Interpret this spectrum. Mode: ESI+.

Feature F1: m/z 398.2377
72.044 | 100 "C3H6NO+" / 89.060 | 27 "C4H9O2+"
116.070 | 7 "C5H10NO2+" / 133.086 | 14 "C6H13O3+"
176.128 | 4 / 177.112 | 4 "C8H17O4+"
204.123 | 4 "C9H18NO4+" / 327.201 | 6 "C14H31O8+ (loss of C3H5NO)"
370.243 | 26 "C16H36NO8+ (loss of CO)" / 398.238 | 28 "precursor"
Result: C17H36NO9+; most likely C17H35NO9 as [M+H]+. No structure assigned. Likely class: Carboxylic acids and derivatives. (p = 0.98). Retention 421 s.
Structure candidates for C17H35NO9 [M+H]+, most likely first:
  O=CNCCOCCOCCOCCOCCOCCOCCOCCO (in silico): 11%
  none of these: 89%

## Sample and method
Species: Komagataella phaffii
Acquired on: Q Exactive HF
Sample metadata: method: reverse phase, positive mode, DDA, Q Exactive HF
Study: Komagataella phaffii metabolites RP ACN
